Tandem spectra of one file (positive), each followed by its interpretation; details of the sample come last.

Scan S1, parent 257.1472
**60-100%** 140.068 [C5H11NNaO2+ loss of C5H11NO2]
**25-60%** 257.147 [C10H22N2NaO4+ (precursor)]
**5-25%** 74.097 [C4H12N+ loss of C6H10NNaO4]
Call: The ion is C10H22N2NaO4+. Class: Carboxylic acids and derivatives. Estimated probability 0.96. Observed at 1.4 min.

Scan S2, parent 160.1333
**60-100%** 160.133 [C8H18NO2+ (precursor)]
**25-60%** 55.055 [C4H7+ loss of C4H11NO2],60.081 [C3H10N+ loss of C5H8O2],101.060 [C5H9O2+ loss of C3H9N]
**5-25%** 56.943,59.050 [C3H7O+ loss of C5H11NO],83.049 [C5H7O+ loss of C3H11NO],87.044 [C4H7O2+ loss of C4H11N],96.081 [C6H10N+ loss of C2H8O2],104.071 [C4H10NO2+ loss of C4H8],113.964,114.092 [C6H12NO+ loss of C2H6O],131.975,142.086
**0-5%** 72.081 [C4H10N+ loss of C4H8O2],72.938,86.060 [C4H8NO+ loss of C4H10O],90.948
Call: The ion is C8H18NO2+. Estimated probability 1.00. Observed at 1.5 min.

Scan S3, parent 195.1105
**60-100%** 138.066,195.110 [C8H16N2NaO2+ (precursor)]
**5-25%** 59.948,63.924,83.060 [C4H7N2+ loss of C4H9NaO2],110.071,159.102,172.949,176.216
**0-5%** 72.042
Call: Ion C8H16N2NaO2+, likely [M+Na]+ of C8H16N2O2; structure open. Class: Carboxylic acids and derivatives. This ion alone may not settle the call. Estimated probability 0.91. Observed at 4.9 min.

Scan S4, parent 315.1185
**60-100%** 297.108 [C13H17N2O6+ loss of H2O],315.119 [C13H19N2O7+ (precursor)]
**25-60%** 112.076 [C6H10NO+],196.061 [C9H10NO4+ loss of C4H9NO3],269.114 [C12H17N2O5+ loss of CH2O2]
**5-25%** 56.050 [C3H6N+],84.044 [C4H6NO+],85.029 [C4H5O2+],140.034 [C6H6NO3+ loss of C7H13NO4],159.029 [C6H7O5+ loss of C7H12N2O2],178.050 [C9H8NO3+ loss of C4H11NO4],242.065 [C10H12NO6+ loss of C3H7NO],279.099 [C13H15N2O5+ loss of 2 H2O]
**0-5%** 100.060,107.049 [C7H7O+],158.044 [C6H8NO4+ loss of C7H11NO3],206.215,301.669
Call: The ion is C13H19N2O7+. Class: Carboxylic acids and derivatives. Estimated probability 0.98. Observed at 5.6 min.

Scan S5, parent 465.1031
**60-100%** 303.051 [C15H11O7+ loss of C6H10O5]
**5-25%** 85.029 [C4H5O2+],167.119,201.056 [C12H9O3+],319.045 [C15H11O8+ loss of C6H10O4],391.995
Call: The ion is C21H21O12+. Class: Flavonoids. Estimated probability 1.00. Observed at 12.3 min.

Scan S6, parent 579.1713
**60-100%** 287.055 [C15H11O6+],433.114 [C21H21O10+ loss of C6H10O4]
**5-25%** 71.049 [C4H7O+],85.029 [C4H5O2+],129.055 [C6H9O3+]
**0-5%** 57.034 [C3H5O+]
Call: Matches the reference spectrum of Kaempferitrin. Formula C27H30O14, ion [M+H]+, structure C1(Oc2c(-c3ccc(O)cc3)oc3cc(OC4OC(C)C(O)C(O)C4O)cc(O)c3c2=O)OC(C)C(O)C(O)C1O. Stereochemistry is not determined. Compound class: Flavonoids. Observed at 13.1 min.

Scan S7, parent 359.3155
**60-100%** 341.305 [C21H41O3+ loss of H2O]
**25-60%** 57.070 [C4H9+],267.268 [C18H35O+ loss of C3H8O3]
**5-25%** 55.055 [C4H7+],57.073,71.086 [C5H11+],81.070 [C6H9+],95.086 [C7H11+],341.866
Call: The ion is C21H43O4+. Class: Glycerolipids. Estimated probability 1.00. Observed at 18.9 min.

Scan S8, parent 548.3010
**60-100%** 119.086 [C9H11+]
**25-60%** 531.276 [C33H39O6+ loss of NH3]
**5-25%** 133.065 [C9H9O+]
**0-5%** 69.034,83.049,85.029,91.054 [C7H7+],95.049,107.086 [C8H11+],211.818,263.129,397.202 [C24H29O5+ loss of C9H13NO],411.180,423.118
Call: Ion formula probably C33H42NO6+. Estimated probability 0.90. Observed at 19.6 min.

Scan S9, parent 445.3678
**60-100%** 445.369 [C29H49O3+ (precursor)]
**25-60%** 55.055 [C4H7+],83.086 [C6H11+],409.347 [C29H45O+ loss of 2 H2O],427.358 [C29H47O2+ loss of H2O]
**5-25%** 57.070 [C4H9+],69.070 [C5H9+],79.054 [C6H7+],81.070 [C6H9+],91.054 [C7H7+],93.070 [C7H9+],97.065 [C6H9O+],105.070 [C8H9+],107.086 [C8H11+],119.086 [C9H11+],199.146,271.206 [C19H27O+ loss of C10H22O2],289.215
Call: The ion is C29H49O3+. Class: Steroids and steroid derivatives. Estimated probability 0.99. Observed at 20.3 min.

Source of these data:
Organism or sample type: Camellia sinensis
Acquired on: Thermo Q-Exactive Focus
Material: dark tea leaves
Treatment: Liubao tea
Time: 8 years storage
Factory: Guangxi Wuzhou Maosheng Tea Industry Co. Ltd
Dataset: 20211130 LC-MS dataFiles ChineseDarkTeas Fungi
Tags: Chinese dark teas, fungi
Accession: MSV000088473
